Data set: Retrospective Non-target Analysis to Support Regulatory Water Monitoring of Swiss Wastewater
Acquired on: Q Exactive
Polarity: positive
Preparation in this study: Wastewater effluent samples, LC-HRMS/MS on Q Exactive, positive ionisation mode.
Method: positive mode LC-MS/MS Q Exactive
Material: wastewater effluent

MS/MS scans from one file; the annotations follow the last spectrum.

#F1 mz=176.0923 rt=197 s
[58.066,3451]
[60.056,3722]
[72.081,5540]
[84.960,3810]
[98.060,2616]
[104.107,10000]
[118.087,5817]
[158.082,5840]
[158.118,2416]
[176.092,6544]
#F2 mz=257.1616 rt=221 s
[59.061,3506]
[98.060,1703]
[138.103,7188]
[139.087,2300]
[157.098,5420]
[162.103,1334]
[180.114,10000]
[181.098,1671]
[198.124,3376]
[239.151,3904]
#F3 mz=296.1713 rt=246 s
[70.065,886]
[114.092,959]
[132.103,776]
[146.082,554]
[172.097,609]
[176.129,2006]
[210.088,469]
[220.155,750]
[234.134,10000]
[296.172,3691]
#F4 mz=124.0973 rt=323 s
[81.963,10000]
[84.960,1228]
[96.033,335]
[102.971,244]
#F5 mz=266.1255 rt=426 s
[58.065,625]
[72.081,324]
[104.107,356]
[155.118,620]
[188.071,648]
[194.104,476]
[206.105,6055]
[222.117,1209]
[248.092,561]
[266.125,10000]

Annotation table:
F1 (176.0923): Likely formula C7H13NO4 ([M+H]+, ion C7H14NO4+). (p = 0.93).
Peak assignments: 58.066 C3H8N+ | 72.081 C4H10N+ | 98.060 C5H8NO+ (C2H6O3 lost) | 104.107 C5H14NO+ (C2O3 lost) | 118.087 C5H12NO2+ (C2H2O2 lost) | 158.082 C7H12NO3+ (H2O lost) | 176.092 C7H14NO4+ precursor
F2 (257.1616): Tentative composition C11H21N4O3+. (p = 0.84).
Peak assignments: 59.061 C2H7N2+ | 98.060 C5H8NO+ | 138.103 C7H12N3+ | 139.087 C7H11N2O+ | 157.098 C7H13N2O2+ | 162.103 C9H12N3+ (C2H9NO3 lost) | 180.114 C9H14N3O+ (C2H7NO2 lost) | 181.098 C9H13N2O2+ (C2H8N2O lost) | 198.124 C9H16N3O2+ (C2H5NO lost) | 239.151 C11H19N4O2+ (H2O lost)
F3 (296.1713): The ion is C12H26NO7+. Likely class: Carboxylic acids and derivatives. (p = 0.99).
Peak assignments: 70.065 C4H8N+ | 114.092 C6H12NO+ | 132.103 C6H14NO2+ | 146.082 C6H12NO3+ | 176.129 C8H18NO3+ | 220.155 C10H22NO4+ (C2H4O3 lost) | 234.134 C10H20NO5+ (C2H6O2 lost) | 296.172 C12H26NO7+ precursor
F4 (124.0973): No annotation.
F5 (266.1255): Level 4: C11H15N5O3 | [M+H]+.
Peak assignments: 58.065 C3H8N+ | 72.081 C4H10N+ | 155.118 C8H15N2O+ | 194.104 C8H12N5O+ (C3H4O2 lost) | 206.105 C9H12N5O+ (C2H4O2 lost) | 266.125 C11H16N5O3+ precursor
